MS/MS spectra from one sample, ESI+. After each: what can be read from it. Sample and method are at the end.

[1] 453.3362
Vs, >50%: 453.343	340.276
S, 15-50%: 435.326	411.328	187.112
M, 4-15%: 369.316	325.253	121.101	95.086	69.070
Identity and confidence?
No annotation. RT 6.6 min.

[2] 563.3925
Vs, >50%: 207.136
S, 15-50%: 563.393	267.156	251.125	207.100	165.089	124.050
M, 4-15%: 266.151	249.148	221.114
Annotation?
No confident match or formula. RT 6.6 min.

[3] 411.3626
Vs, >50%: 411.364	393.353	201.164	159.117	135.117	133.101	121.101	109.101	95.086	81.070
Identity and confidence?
The ion is C29H47O+. (p = 1.00). RT 6.7 min.
Annotated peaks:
- 411.364 C29H47O+ (precursor)
- 393.353 C29H45+ (loss of H2O)
- 201.164 C15H21+
- 159.117 C12H15+
- 135.117 C10H15+
- 133.101 C10H13+
- 121.101 C9H13+
- 109.101 C8H13+
- 95.086 C7H11+
- 81.070 C6H9+

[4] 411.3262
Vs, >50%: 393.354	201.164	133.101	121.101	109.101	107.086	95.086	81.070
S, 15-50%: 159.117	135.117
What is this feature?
No annotation. RT 6.7 min.

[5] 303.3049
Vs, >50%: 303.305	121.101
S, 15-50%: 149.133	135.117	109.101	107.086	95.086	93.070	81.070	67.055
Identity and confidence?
The ion is C22H39+. (p = 0.98). RT 6.7 min.
Chance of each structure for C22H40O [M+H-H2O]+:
- 2-ethyl-3-[(2Z,5Z)-octadeca-2,5-dienyl]oxirane, CCCCCCCCCCCCC=CCC=CCC1OC1CC (5%)
- CCC=CCC=CCC=CC(O)CCCCCCCCCCC (in silico) (3%)
- 2-dodecyl-3-[(2Z,5Z)-octa-2,5-dienyl]oxirane, CCC=CCC=CCC1OC1CCCCCCCCCCCC (3%)
- none of these (89%)
Annotated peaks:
- 303.305 C22H39+ (precursor)
- 149.133 C11H17+
- 135.117 C10H15+
- 121.101 C9H13+
- 109.101 C8H13+
- 107.086 C8H11+
- 95.086 C7H11+
- 93.070 C7H9+
- 81.070 C6H9+
- 67.055 C5H7+

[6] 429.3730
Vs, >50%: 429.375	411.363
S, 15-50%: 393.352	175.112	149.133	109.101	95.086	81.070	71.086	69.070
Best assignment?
Likely formula C29H48O2 ([M+H]+, ion C29H49O2+). (p = 0.77). RT 6.7 min.
Chance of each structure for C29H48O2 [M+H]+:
- Stigmastane-3,6-dione, CCC(CCC(C)C1CCC2C3CC(=O)C4CC(=O)CCC4(C)C3CCC12C)C(C)C (8%)
- CCC(CCC(C)C1CCC2C3C(=O)C=C4CC(O)CCC4(C)C3CCC12C)C(C)C (8%)
- none of these (84%)
Annotated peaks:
- 429.375 C29H49O2+ (precursor)
- 411.363 C29H47O+ (loss of H2O)
- 393.352 C29H45+ (loss of 2 H2O)
- 175.112 C12H15O+
- 149.133 C11H17+
- 109.101 C8H13+
- 95.086 C7H11+
- 81.070 C6H9+
- 71.086 C5H11+
- 69.070 C5H9+

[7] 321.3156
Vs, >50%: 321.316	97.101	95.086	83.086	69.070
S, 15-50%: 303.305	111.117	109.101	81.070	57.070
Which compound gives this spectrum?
The ion is C22H41O+. (p = 1.00). RT 6.7 min.
Annotated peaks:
- 321.316 C22H41O+ (precursor)
- 303.305 C22H39+ (loss of H2O)
- 111.117 C8H15+
- 109.101 C8H13+
- 97.101 C7H13+
- 95.086 C7H11+
- 83.086 C6H11+
- 81.070 C6H9+
- 69.070 C5H9+
- 57.070 C4H9+

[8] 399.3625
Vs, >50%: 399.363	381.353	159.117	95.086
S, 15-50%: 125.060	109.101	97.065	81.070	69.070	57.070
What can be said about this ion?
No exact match. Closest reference: 7alpha-Hydroxycholesterol, CC(C)CCCC(C)C1CCC2C3C(O)C=C4CC(O)CCC4(C)C3CCC12C ([M+H-H2O]+ 385.3465), shifted by +14.0157 (+CH2). Ion formula C28H47O+. Suggests one more CH2 (methylated form or homolog). The formula is firmer than the structure. RT 6.7 min.
Annotated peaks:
- 399.363 C28H47O+ (precursor)
- 381.353 C28H45+ (loss of H2O)
- 159.117 C12H15+
- 109.101 C8H13+
- 95.086 C7H11+
- 81.070 C6H9+
- 69.070 C5H9+
- 57.070 C4H9+

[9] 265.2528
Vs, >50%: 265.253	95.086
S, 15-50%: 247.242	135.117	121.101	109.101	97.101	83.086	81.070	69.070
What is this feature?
Lipid FA 18:1 (C18H34O2, [M+H-H2O]+), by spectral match. RT 6.8 min.
Annotated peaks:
- 265.253 C18H33O+ (precursor)
- 247.242 C18H31+ (loss of H2O)
- 135.117 C10H15+
- 121.101 C9H13+
- 109.101 C8H13+
- 97.101 C7H13+
- 95.086 C7H11+
- 83.086 C6H11+
- 81.070 C6H9+
- 69.070 C5H9+

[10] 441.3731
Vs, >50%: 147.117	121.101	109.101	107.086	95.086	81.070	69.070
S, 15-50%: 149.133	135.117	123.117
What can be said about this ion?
The ion is C30H49O2+. (p = 1.00). RT 6.8 min.
Chance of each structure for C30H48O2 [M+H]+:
- allobetulone, CC1(C)CCC23CCC4(C)C(CCC5C6(C)CCC(=O)C(C)(C)C6CCC54C)C2C1OC3 (8%)
- Betulinaldehyde, C=C(C)C1CCC2(C=O)CCC3(C)C(CCC4C5(C)CCC(O)C(C)(C)C5CCC43C)C12 (4%)
- CC1(C)CCC23CCC4(C)C(CCC5C6(C)C(=O)CCC(C)(C)C6CCC54C)C2C1OC3 (4%)
- C=C(C=O)C1CCC2(C)CCC3(C)C(CCC4C5(C)CCC(O)C(C)(C)C5CCC43C)C12 (3%)
- none of these (81%)
Annotated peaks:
- 149.133 C11H17+
- 147.117 C11H15+
- 135.117 C10H15+
- 123.117 C9H15+
- 121.101 C9H13+
- 109.101 C8H13+
- 107.086 C8H11+
- 95.086 C7H11+
- 81.070 C6H9+
- 69.070 C5H9+

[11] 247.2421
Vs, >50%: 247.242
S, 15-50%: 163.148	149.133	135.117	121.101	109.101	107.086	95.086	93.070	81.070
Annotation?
The ion is C18H31+. (p = 1.00). RT 6.8 min.
Annotated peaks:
- 247.242 C18H31+ (precursor)
- 163.148 C12H19+ (loss of C6H12)
- 149.133 C11H17+ (loss of C7H14)
- 135.117 C10H15+
- 121.101 C9H13+
- 109.101 C8H13+
- 107.086 C8H11+
- 95.086 C7H11+
- 93.070 C7H9+
- 81.070 C6H9+

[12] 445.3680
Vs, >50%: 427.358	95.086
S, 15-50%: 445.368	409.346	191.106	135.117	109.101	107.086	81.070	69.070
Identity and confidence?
Likely formula C29H48O3 ([M+H]+, ion C29H49O3+). (p = 0.94). RT 6.8 min.
Annotated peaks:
- 445.368 C29H49O3+ (precursor)
- 427.358 C29H47O2+ (loss of H2O)
- 409.346 C29H45O+ (loss of 2 H2O)
- 191.106 C12H15O2+
- 135.117 C10H15+
- 109.101 C8H13+
- 107.086 C8H11+
- 95.086 C7H11+
- 81.070 C6H9+
- 69.070 C5H9+

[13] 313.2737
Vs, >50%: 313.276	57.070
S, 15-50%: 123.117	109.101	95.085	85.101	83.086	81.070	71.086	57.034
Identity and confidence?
The ion is C19H37O3+. Likely class: Glycerolipids. (p = 1.00). RT 6.8 min.
Annotated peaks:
- 313.276 C19H37O3+ (precursor)
- 123.117 C9H15+
- 109.101 C8H13+
- 95.085 C7H11+
- 85.101 C6H13+
- 83.086 C6H11+
- 81.070 C6H9+
- 71.086 C5H11+
- 57.070 C4H9+
- 57.034 C3H5O+

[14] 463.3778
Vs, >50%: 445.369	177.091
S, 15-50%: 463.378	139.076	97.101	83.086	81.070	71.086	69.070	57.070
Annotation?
The ion is C29H51O4+. (p = 0.99). RT 6.9 min.
Annotated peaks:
- 463.378 C29H51O4+ (precursor)
- 445.369 C29H49O3+ (loss of H2O)
- 177.091 C11H13O2+
- 139.076 C8H11O2+
- 97.101 C7H13+
- 83.086 C6H11+
- 81.070 C6H9+
- 71.086 C5H11+
- 69.070 C5H9+
- 57.070 C4H9+

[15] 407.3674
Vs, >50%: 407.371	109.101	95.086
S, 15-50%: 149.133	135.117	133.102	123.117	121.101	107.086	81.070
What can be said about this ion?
Unassigned. RT 6.9 min.

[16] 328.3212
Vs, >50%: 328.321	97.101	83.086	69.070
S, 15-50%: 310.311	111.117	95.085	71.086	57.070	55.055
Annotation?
The ion is C20H42NO2+. Likely class: Fatty Acyls. (p = 1.00). RT 6.9 min.
Annotated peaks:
- 328.321 C20H42NO2+ (precursor)
- 310.311 C20H40NO+ (loss of H2O)
- 111.117 C8H15+
- 97.101 C7H13+
- 95.085 C7H11+
- 83.086 C6H11+
- 71.086 C5H11+
- 69.070 C5H9+
- 57.070 C4H9+
- 55.055 C4H7+

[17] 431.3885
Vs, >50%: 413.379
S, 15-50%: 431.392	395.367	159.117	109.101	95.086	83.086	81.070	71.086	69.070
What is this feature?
Likely formula C29H50O2 ([M+H]+, ion C29H51O2+). (p = 0.95). RT 7.0 min.
Chance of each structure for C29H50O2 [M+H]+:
- Stigmast-4-ene-3,6-diol, CCC(CCC(C)C1CCC2C3CC(O)C4=CC(O)CCC4(C)C3CCC12C)C(C)C (19%)
- CCC(CCC(C)C1CCC2C3CC4OC45CC(O)CCC5(C)C3CCC12C)C(C)C (4%)
- 24-Ethylcholest-14-ene-3,16-diol, CCC(CCC(C)C1C(O)C=C2C3CCC4CC(O)CCC4(C)C3CCC21C)C(C)C (4%)
- none of these (73%)
Annotated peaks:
- 431.392 C29H51O2+ (precursor)
- 413.379 C29H49O+ (loss of H2O)
- 395.367 C29H47+ (loss of 2 H2O)
- 159.117 C12H15+
- 109.101 C8H13+
- 95.086 C7H11+
- 83.086 C6H11+
- 81.070 C6H9+
- 71.086 C5H11+
- 69.070 C5H9+

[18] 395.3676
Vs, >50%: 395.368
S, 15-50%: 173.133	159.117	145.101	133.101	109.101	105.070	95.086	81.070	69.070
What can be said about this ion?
The ion is C29H47+. (p = 0.99). RT 7.0 min.
Annotated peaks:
- 395.368 C29H47+ (precursor)
- 173.133 C13H17+
- 159.117 C12H15+
- 145.101 C11H13+
- 133.101 C10H13+
- 109.101 C8H13+
- 105.070 C8H9+
- 95.086 C7H11+
- 81.070 C6H9+
- 69.070 C5H9+

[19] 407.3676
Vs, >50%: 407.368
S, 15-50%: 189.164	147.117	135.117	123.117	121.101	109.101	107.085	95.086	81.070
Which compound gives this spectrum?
The ion is C30H47+. (p = 0.97). RT 7.2 min.
Annotated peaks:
- 407.368 C30H47+ (precursor)
- 189.164 C14H21+
- 147.117 C11H15+
- 135.117 C10H15+
- 123.117 C9H15+
- 121.101 C9H13+
- 109.101 C8H13+
- 107.085 C8H11+
- 95.086 C7H11+
- 81.070 C6H9+

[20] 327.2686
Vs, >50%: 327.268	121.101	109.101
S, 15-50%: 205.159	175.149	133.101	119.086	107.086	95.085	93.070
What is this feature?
The ion is C23H35O+. (p = 0.99). RT 7.3 min.
Annotated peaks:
- 327.268 C23H35O+ (precursor)
- 205.159 C14H21O+
- 175.149 C13H19+
- 133.101 C10H13+
- 121.101 C9H13+
- 119.086 C9H11+
- 109.101 C8H13+
- 107.086 C8H11+
- 95.085 C7H11+
- 93.070 C7H9+

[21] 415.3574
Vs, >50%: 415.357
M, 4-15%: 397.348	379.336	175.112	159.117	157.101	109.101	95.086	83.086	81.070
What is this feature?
Likely formula C28H46O2 ([M+H]+, ion C28H47O2+). Likely class: Steroids and steroid derivatives. (p = 0.90). RT 7.3 min.
Chance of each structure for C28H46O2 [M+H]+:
- 7-Ketocampesterol, CC(C)C(C)CCC(C)C1CCC2C3C(=O)C=C4CC(O)CCC4(C)C3CCC12C (36%)
- CC(C)C(C)CCC(C)C1CCC2C3C(C=O)=C4CC(O)CCC4(C)C3CCC12C (14%)
- CCC(CCCC1CCC2C3C(=O)C=C4CC(O)CCC4(C)C3CCC12C)C(C)C (11%)
- CC(C)C(C)CCC(C)C1CCC2C3C(=O)C(=O)C4CCCCC4(C)C3CCC12C (7%)
- CC(CCCC(C)(C)C)C1CCC2C3C(=O)C=C4CC(O)CCC4(C)C3CCC12C (4%)
- none of these (28%)
Annotated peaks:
- 415.357 C28H47O2+ (precursor)
- 397.348 C28H45O+ (loss of H2O)
- 379.336 C28H43+ (loss of 2 H2O)
- 175.112 C12H15O+
- 159.117 C12H15+
- 157.101 C12H13+
- 109.101 C8H13+
- 95.086 C7H11+
- 83.086 C6H11+
- 81.070 C6H9+

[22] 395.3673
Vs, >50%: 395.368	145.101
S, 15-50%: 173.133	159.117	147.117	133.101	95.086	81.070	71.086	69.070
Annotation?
The ion is C29H47+. (p = 0.99). RT 7.3 min.
Annotated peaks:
- 395.368 C29H47+ (precursor)
- 173.133 C13H17+
- 159.117 C12H15+
- 147.117 C11H15+
- 145.101 C11H13+
- 133.101 C10H13+
- 95.086 C7H11+
- 81.070 C6H9+
- 71.086 C5H11+
- 69.070 C5H9+

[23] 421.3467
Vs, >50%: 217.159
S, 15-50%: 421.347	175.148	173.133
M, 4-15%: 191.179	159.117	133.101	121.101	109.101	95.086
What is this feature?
The ion is C30H45O+. (p = 0.99). RT 7.5 min.
Annotated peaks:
- 421.347 C30H45O+ (precursor)
- 217.159 C15H21O+
- 191.179 C14H23+
- 175.148 C13H19+
- 173.133 C13H17+
- 159.117 C12H15+
- 133.101 C10H13+
- 121.101 C9H13+
- 109.101 C8H13+
- 95.086 C7H11+

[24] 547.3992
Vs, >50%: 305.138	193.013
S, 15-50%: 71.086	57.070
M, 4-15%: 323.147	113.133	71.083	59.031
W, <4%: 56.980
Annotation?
The ion is C33H55O6+. Likely class: Benzene and substituted derivatives. (p = 1.00). RT 8.0 min.
Annotated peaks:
- 305.138 C17H21O5+
- 193.013 C9H5O5+
- 113.133 C8H17+
- 71.086 C5H11+
- 57.070 C4H9+

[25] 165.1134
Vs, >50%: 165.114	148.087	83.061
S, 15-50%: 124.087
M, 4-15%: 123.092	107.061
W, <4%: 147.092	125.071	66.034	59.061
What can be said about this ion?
The ion is C8H13N4+. (p = 1.00). RT 10.2 min.
Annotated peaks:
- 165.114 C8H13N4+ (precursor)
- 148.087 C8H10N3+ (loss of NH3)
- 124.087 C6H10N3+ (loss of C2H3N)
- 123.092 C7H11N2+ (loss of CH2N2)
- 107.061 C6H7N2+ (loss of C2H6N2)
- 83.061 C4H7N2+ (loss of C4H6N2)
- 66.034 C4H4N+ (loss of C4H9N3)

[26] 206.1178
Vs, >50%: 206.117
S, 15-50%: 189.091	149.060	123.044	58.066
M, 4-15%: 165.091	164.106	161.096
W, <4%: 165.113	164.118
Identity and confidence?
The ion is C12H16NO2+. (p = 0.99). RT 10.2 min.
Annotated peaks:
- 206.117 C12H16NO2+ (precursor)
- 189.091 C12H13O2+ (loss of NH3)
- 165.091 C10H13O2+ (loss of C2H3N)
- 164.106 C10H14NO+ (loss of C2H2O)
- 161.096 C11H13O+ (loss of CH3NO)
- 149.060 C9H9O2+ (loss of C3H7N)
- 123.044 C7H7O2+ (loss of C5H9N)
- 58.066 C3H8N+

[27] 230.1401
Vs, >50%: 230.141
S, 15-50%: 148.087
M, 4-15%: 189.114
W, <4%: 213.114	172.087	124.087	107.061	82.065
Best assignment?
The ion is C12H16N5+. Likely class: Diazines. (p = 1.00). RT 10.2 min.
Annotated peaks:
- 230.141 C12H16N5+ (precursor)
- 213.114 C12H13N4+ (loss of NH3)
- 189.114 C10H13N4+ (loss of C2H3N)
- 172.087 C10H10N3+ (loss of C2H6N2)
- 148.087 C8H10N3+ (loss of C4H6N2)
- 124.087 C6H10N3+
- 107.061 C6H7N2+
- 82.065 C5H8N+

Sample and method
Organism or sample type: Homo sapiens
MS platform: Q Exactive
Study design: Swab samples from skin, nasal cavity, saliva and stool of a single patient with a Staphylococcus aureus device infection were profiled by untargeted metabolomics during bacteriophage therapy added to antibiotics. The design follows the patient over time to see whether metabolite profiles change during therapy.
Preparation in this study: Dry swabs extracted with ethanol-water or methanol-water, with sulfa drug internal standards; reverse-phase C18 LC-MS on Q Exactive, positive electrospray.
This injection: time: day 14; clinical group: Staphylococcus aureus device infection; treatment: bacteriophage therapy with antibiotics; extract: ethanol-water (1:1); material: skin swab; method: C18 reverse phase, positive ESI, Q Exactive
Dataset: Bacteriophage
